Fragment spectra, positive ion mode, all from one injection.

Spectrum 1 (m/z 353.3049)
very strong (50-100%): 109.1015 [C8H13+] 123.1170 [C9H15+]
strong (20-50%): 95.0861 [C7H11+] 151.1481 [C11H19+] 312.3261 321.2792 [C21H37O2+ (loss of CH4O)] 69.0706 [C5H9+] 85.0654 [C5H9O+] 83.0861 [C6H11+] 149.1326 [C11H17+] 97.1018 [C7H13+] 111.1171 [C8H15+] 121.1015 [C9H13+] 81.0705 [C6H9+]
medium (5-20%): 137.1326 [C10H17+] 353.3045 [C22H41O3+ precursor] 163.1482 [C12H19+] 221.0010 135.1167 [C10H15+] 125.0965 [C8H13O+] 57.0707 [C4H9+] 279.2679 [C19H35O+ (loss of C3H6O2)]
What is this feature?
Likely formula C22H40O3 ([M+H]+, ion C22H41O3+). Retention 689 s.

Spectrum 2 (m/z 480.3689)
very strong (50-100%): 434.3625 [C27H48NO3+ (loss of CH2O2)]
strong (20-50%): 226.1800 [C13H24NO2+] 462.3577 [C28H48NO4+ (loss of H2O)] 364.3204 480.3705 [C28H50NO5+ precursor]
medium (5-20%): 221.0219 166.1591 [C11H20N+] 350.3050 [C22H40NO2+] 304.3004 [C21H38N+] 156.1018 [C8H14NO2+] 221.0480 95.0859 [C7H11+] 420.3471 [C26H46NO3+ (loss of C2H4O2)] 109.1017 [C8H13+] 221.0581
weak (0-5%): 221.0062 221.0376 402.3367 [C26H44NO2+ (loss of C2H6O3)] 202.1072 [C9H16NO4+] 69.0706 [C5H9+] 89.0604 240.1956
Which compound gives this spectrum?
Ion formula probably C28H50NO5+. Retention 695 s.

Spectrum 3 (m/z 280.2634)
very strong (50-100%): 280.2633 [C18H34NO+ precursor] 138.1277 [C9H16N+]
strong (20-50%): 216.0874
medium (5-20%): 121.1013 [C9H13+] 142.1591 [C9H20N+]
weak (0-5%): 93.0704 [C7H9+] 95.0859 83.0861 77.1083 207.9124 142.9740 130.0576 109.1016 82.0656 87.1197 50.0590
What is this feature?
The ion is C18H34NO+. Retention 697 s.

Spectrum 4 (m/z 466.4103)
very strong (50-100%): 85.1018 [C6H13+] 71.0863 [C5H11+] 57.0707 [C4H9+] 59.0499 [C3H7O+]
strong (20-50%): 117.0914 [C6H13O2+] 449.3825 215.7475 89.0602
medium (5-20%): 83.0862 [C6H11+] 69.0707 [C5H9+] 406.3304 99.1173 [C7H15+] 141.1640 [C10H21+] 346.3105 434.3316 133.0860 239.1492 [C10H23O6+] 97.1017 [C7H13+] 74.0972 175.1324 [C9H19O3+] 324.2903 368.0883
Best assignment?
Likely formula C25H52O6 ([M+NH4]+, ion C25H56NO6+). Class: Organooxygen compounds. Retention 699 s.
Chance of each structure for C25H52O6 [M+NH4]+: 0.17 CCCCCCCCCCOC(C)COC(C)COC(C)COC(C)COC(C)CO; 0.16 CCCCCCCCCCOCC(C)OCC(C)OCC(C)OCC(C)OCC(C)O (in silico); 0.67 something else

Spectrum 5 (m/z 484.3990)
very strong (50-100%): 172.1333 [C9H18NO2+] 173.1173 [C9H17O3+]
strong (20-50%): 109.1014 [C8H13+]
medium (5-20%): 155.1068 [C9H15O2+] 67.0549 [C5H7+] 95.0861 [C7H11+] 74.0971 403.3211 [C26H43O3+ (loss of C2H11NO2)] 83.0862 [C6H11+] 69.0706 [C5H9+] 97.1017 [C7H13+] 184.8618 292.8389 85.1020 [C6H13+] 121.1014 [C9H13+] 71.0863 [C5H11+] 435.3463 460.9500 201.0980 464.2559 279.2330 [C18H31O2+]
weak (0-5%): 219.2471
What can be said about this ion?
The ion is C28H54NO5+. Retention 706 s.

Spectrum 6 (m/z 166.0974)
very strong (50-100%): 124.0871 [C6H10N3+ (loss of C2H2O)] 166.0975 [C8H12N3O+ precursor]
strong (20-50%): 125.0711 [C6H9N2O+ (loss of C2H3N)]
medium (5-20%): 107.0495 [C7H7O+ (loss of CH5N3)] 149.0712 [C8H9N2O+ (loss of NH3)] 84.0449 [C4H6NO+ (loss of C4H6N2)]
weak (0-5%): 60.0815 148.0869 125.0823 123.0918 83.0610 121.0649 59.0611
Annotation?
Likely formula C8H11N3O ([M+H]+, ion C8H12N3O+). Retention 706 s.
Chance of each structure for C8H11N3O [M+H]+: 0.09 N-(2,5-dimethylpyrimidin-4-yl)acetamide, CC(=O)Nc1nc(C)ncc1C (in silico); 0.04 CC(=O)Nc1cnc(C)nc1C (in silico); 0.04 CC(=O)Nc1nc(C)cnc1C (in silico); 0.83 something else

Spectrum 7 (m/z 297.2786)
very strong (50-100%): 247.2419 [C18H31+ (loss of CH6O2)] 265.2525 [C18H33O+ (loss of CH4O)] 69.0706 [C5H9+] 135.1169 [C10H15+] 256.2633 83.0861 [C6H11+] 97.1016 [C7H13+] 121.1014 [C9H13+] 95.0860 [C7H11+] 214.7598 81.0705 [C6H9+]
strong (20-50%): 149.1325 [C11H17+] 109.1015 [C8H13+] 57.0706 [C4H9+] 107.0859 [C8H11+] 71.0862 [C5H11+] 111.1171 [C8H15+] 163.1481 [C12H19+] 297.2782 [C19H37O2+ precursor] 97.0653 [C6H9O+] 93.0704 [C7H9+] 85.1017 [C6H13+]
Annotation?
The ion is C19H37O2+. Class: Fatty Acyls. Retention 708 s.

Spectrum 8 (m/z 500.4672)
very strong (50-100%): 482.4567 [C30H60NO3+ (loss of H2O)]
strong (20-50%): 284.2947 [C18H38NO+] 266.2843 [C18H36N+]
medium (5-20%): 216.1958 [C12H26NO2+] 95.0860 [C7H11+] 60.0452 [C2H6NO+] 464.4457 [C30H58NO2+ (loss of 2 H2O)] 83.0861 [C6H11+] 500.4684 [C30H62NO4+ precursor] 81.0705 [C6H9+] 69.0706 [C5H9+] 109.1015 [C8H13+] 97.1017 [C7H13+] 67.0550 [C5H7+] 74.0972 [C4H12N+]
weak (0-5%): 55.0550 123.1170 57.0705 474.3775 192.9451 70.0658 405.6983
What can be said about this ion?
The ion is C30H62NO4+. Retention 708 s.

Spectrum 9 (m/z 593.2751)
very strong (50-100%): 593.2756 [C35H37N4O5+ precursor]
strong (20-50%): 533.2548 [C33H33N4O3+ (loss of C2H4O2)]
medium (5-20%): 215.9260 215.9128 461.2338
weak (0-5%): 505.2231 [C31H29N4O3+ (loss of C4H8O2)] 460.2263 533.2961 310.3096 268.9088 431.1883 [C28H23N4O+] 447.2185 [C29H27N4O+] 238.9868 232.0574 88.0756 [C4H10NO+]
Identity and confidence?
The ion is C35H37N4O5+. Another ion of the same compound would help confirm this. Retention 712 s.

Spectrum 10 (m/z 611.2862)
very strong (50-100%): 567.2964 [C34H39N4O4+ (loss of CO2)] 611.2860 [C35H39N4O6+ precursor]
medium (5-20%): 535.2711 [C33H35N4O3+ (loss of C2H4O3)] 503.2445 465.2289 [C29H29N4O2+] 421.2370 593.2762 [C35H37N4O5+ (loss of H2O)]
weak (0-5%): 538.2567 480.2509 [C27H34N3O5+] 451.2115 301.7042 491.2075 508.2831 579.2606 552.2742 121.8551 542.0997 160.2044 374.1299 161.8165 419.3188 201.1856
What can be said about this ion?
Likely formula C35H38N4O6 ([M+H]+, ion C35H39N4O6+). Retention 713 s.
Chance of each structure for C35H38N4O6 [M+H]+: 0.19 CCC1c2cc3[nH]c4c(c3C)C(=O)C(C(=O)O)c4c3nc(cc4[nH]c(cc(n2)C1C)c(C(C)=O)c4C)C(C)C3CCC(=O)OC; 0.04 CCC1c2cc3[nH]c4c(c3C)C(=O)C(C(=O)OC)c4c3nc(cc4[nH]c(cc(n2)C1C)c(C(C)=O)c4C)C(C)C3CCC(=O)O; 0.77 something else

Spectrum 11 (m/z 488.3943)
very strong (50-100%): 203.1279 [C10H19O4+]
medium (5-20%): 125.0962 [C8H13O+] 259.1906 [C14H27O4+] 97.1016 [C7H13+] 245.1747 [C13H25O4+] 163.1478 [C12H19+] 149.1326 [C11H17+] 153.0909 [C9H13O2+] 109.1015 [C8H13+] 83.0861 [C6H11+] 181.1587 [C12H21O+] 81.0704 [C6H9+] 95.0860 [C7H11+] 107.0858 [C8H11+] 123.1171 [C9H15+]
weak (0-5%): 135.1168 [C10H15+] 189.1122 [C9H17O4+] 69.0704 [C5H9+] 447.3095 273.2061 81.9904 97.0653
Identity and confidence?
Likely formula C27H50O6 ([M+NH4]+, ion C27H54NO6+). Class: Fatty Acyls. Retention 722 s.

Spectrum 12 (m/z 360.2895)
very strong (50-100%): 360.2896 [C23H38NO2+ precursor]
strong (20-50%): 300.2684 [C21H34N+ (loss of C2H4O2)] 328.2635 [C22H34NO+ (loss of CH4O)]
medium (5-20%): 214.9751 214.9884
weak (0-5%): 314.2838 342.2789 [C23H36NO+ (loss of H2O)] 310.2523 278.1212 95.9383 136.0459 268.1880 267.9971 80.9526
What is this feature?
The ion is C23H38NO2+. Retention 732 s.

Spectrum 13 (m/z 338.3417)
very strong (50-100%): 338.3416 [C22H44NO+ precursor]
strong (20-50%): 83.0861 [C6H11+] 321.3152 [C22H41O+ (loss of NH3)] 97.1016 [C7H13+]
medium (5-20%): 303.3046 [C22H39+ (loss of H2O + NH3)] 69.0706 [C5H9+] 57.0707 [C4H9+] 95.0860 [C7H11+] 81.0705 [C6H9+] 71.0862 [C5H11+] 111.1171 [C8H15+] 214.9751 135.1169 [C10H15+] 109.1015 [C8H13+] 121.1015 [C9H13+] 100.0761 [C5H10NO+] 114.0917 [C6H12NO+] 149.1326 [C11H17+] 256.2633 [C16H34NO+ (loss of C6H10)] 85.1018 [C6H13+] 123.1170 [C9H15+] 55.0550 [C4H7+]
Best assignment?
Likely formula C22H43NO ([M+H]+, ion C22H44NO+). Retention 747 s.

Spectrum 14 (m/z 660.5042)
very strong (50-100%): 466.4619 [C30H60NO2+]
strong (20-50%): 484.4719 284.2945 [C18H38NO+] 200.2007 [C12H26NO+]
medium (5-20%): 266.2841 [C18H36N+] 95.0860 [C7H11+] 302.3058 [C18H40NO2+] 448.4513 [C30H58NO+] 81.0706 [C6H9+] 301.7047 60.0452 [C2H6NO+]
weak (0-5%): 109.1013 57.0706 546.4310 313.2718 507.5158 328.9630 419.1202 100.1124 67.0551 493.7888 253.3084
Annotation?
Likely formula C36H69NO9 ([M+H]+, ion C36H70NO9+). Retention 800 s.
Chance of each structure for C36H69NO9 [M+H]+: 0.20 CCCCCCCCCCCCCCCC(O)C(COC1OC(C(=O)O)C(O)C(O)C1O)NC(=O)CCCCCCCCCCC (in silico); 0.80 something else

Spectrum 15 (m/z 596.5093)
very strong (50-100%): 89.0602 133.0859
strong (20-50%): 57.0706 [C4H9+] 71.0862 [C5H11+] 177.1124 579.4833 [C32H67O8+ (loss of NH3)] 85.1017 [C6H13+]
medium (5-20%): 130.0865 327.2017 [C14H31O8+] 83.0861 [C6H11+] 383.3499 87.0448 [C4H7O2+] 100.1125 341.3431 374.1840 240.8705 384.0421 117.0916 [C6H13O2+] 150.8171
What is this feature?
Likely formula C32H66O8 ([M+NH4]+, ion C32H70NO8+). Retention 800 s.
Chance of each structure for C32H66O8 [M+NH4]+: 0.30 CCCCCCCCCCCCCCCCCCOCCOCCOCCOCCOCCOCCOCCO; 0.70 something else

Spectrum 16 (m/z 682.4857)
very strong (50-100%): 682.4868 [C36H69NNaO9+ precursor] 506.4547 [C30H61NNaO3+]
strong (20-50%): 220.8067
weak (0-5%): 212.7795 517.6572 324.8874 134.9242 461.2445 228.8745 373.8187 154.0342 [C3H8NO6+] 305.0775
Best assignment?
Likely formula C36H69NO9 ([M+Na]+, ion C36H69NNaO9+). Another ion of the same compound would help confirm this. Retention 811 s.

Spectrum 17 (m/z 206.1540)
very strong (50-100%): 107.0496 [C7H7O+ (loss of C6H13N)] 100.1125 [C6H14N+]
strong (20-50%): 206.1541 [C13H20NO+ precursor]
weak (0-5%): 116.0531 83.0861 116.0708 113.9640 178.0127
What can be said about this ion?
Likely formula C13H19NO ([M+H]+, ion C13H20NO+). Class: Phenols. Retention 825 s.
Chance of each structure for C13H19NO [M+H]+: 0.46 2-[(cyclohexylamino)methyl]phenol, Oc1ccccc1CNC1CCCCC1; 0.54 something else

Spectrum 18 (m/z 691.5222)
very strong (50-100%): 691.5238 [C38H72N2NaO7+ precursor]
strong (20-50%): 449.2987 [C23H42N2NaO5+]
medium (5-20%): 431.2892 [C23H40N2NaO4+]
weak (0-5%): 497.4772 309.3192 67.9612 136.0186 122.9827 100.0928 148.8648 206.9578 144.9857 150.0941 89.0486 116.0763 67.0517
Which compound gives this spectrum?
Likely formula C38H72N2O7 ([M+Na]+, ion C38H72N2NaO7+). Class: Carboxylic acids and derivatives. Another ion of the same compound would help confirm this. Retention 830 s.

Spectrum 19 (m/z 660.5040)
very strong (50-100%): 466.4620 [C30H60NO2+]
strong (20-50%): 484.4717 284.2948 [C18H38NO+]
medium (5-20%): 200.2011 [C12H26NO+] 266.2841 [C18H36N+] 302.3061 [C18H40NO2+] 60.0452 [C2H6NO+] 642.4954 [C36H68NO8+ (loss of H2O)] 95.0860 [C7H11+]
weak (0-5%): 81.0704 [C6H9+] 448.4511 [C30H58NO+] 109.1012 546.3755 83.0861 367.9206 374.7971 437.4082 189.9881 342.1124 316.3285 374.8269 109.0110
Annotation?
Likely formula C36H69NO9 ([M+H]+, ion C36H70NO9+). Retention 843 s.
Chance of each structure for C36H69NO9 [M+H]+: 0.20 CCCCCCCCCCCCCCCC(O)C(COC1OC(C(=O)O)C(O)C(O)C1O)NC(=O)CCCCCCCCCCC (in silico); 0.80 something else

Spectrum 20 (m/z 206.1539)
very strong (50-100%): 107.0495 [C7H7O+ (loss of C6H13N)] 100.1125 [C6H14N+]
strong (20-50%): 206.1539 [C13H20NO+ precursor]
medium (5-20%): 165.1136 124.0870 148.0866
weak (0-5%): 83.0609 83.0860 154.9901 116.0707 189.1131 116.0530
Best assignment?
Likely formula C13H19NO ([M+H]+, ion C13H20NO+). Class: Phenols. Retention 851 s.
Chance of each structure for C13H19NO [M+H]+: 0.46 2-[(cyclohexylamino)methyl]phenol, Oc1ccccc1CNC1CCCCC1; 0.54 something else

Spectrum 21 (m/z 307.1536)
very strong (50-100%): 307.1539 [C17H23O5+ precursor] 137.0597 [C8H9O2+] 261.1483 [C16H21O3+ (loss of CH2O2)]
strong (20-50%): 289.1425 247.1326 [C15H19O3+ (loss of C2H4O2)] 247.0963 [C14H15O4+ (loss of C3H8O)] 229.0859 [C14H13O3+ (loss of C3H10O2)] 255.8814 138.0630 215.1068 [C14H15O2+ (loss of C3H8O3)] 219.1018 [C13H15O3+ (loss of C4H8O2)] 229.1223 [C15H17O2+ (loss of C2H6O3)] 261.1122 [C15H17O4+ (loss of C2H6O)] 201.0912 [C13H13O2+] 219.1377 [C14H19O2+ (loss of C3H4O3)] 243.1380 [C16H19O2+ (loss of CH2O2 + H2O)] 271.1326 [C17H19O3+ (loss of 2 H2O)] 289.1070 173.0963 [C12H13O+] 187.1119 [C13H15O+] 159.1168 [C12H15+] 275.1272
What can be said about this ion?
The ion is C17H23O5+. Retention 886 s.

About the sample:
Source given for the study: environmental samples
Preparation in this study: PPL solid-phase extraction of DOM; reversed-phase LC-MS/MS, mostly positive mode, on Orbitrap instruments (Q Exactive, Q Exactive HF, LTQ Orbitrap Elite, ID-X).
Sample metadata: method: laboratory 8; material: algae extract 15% in marine DOM; extract: PPL solid-phase extraction
Study: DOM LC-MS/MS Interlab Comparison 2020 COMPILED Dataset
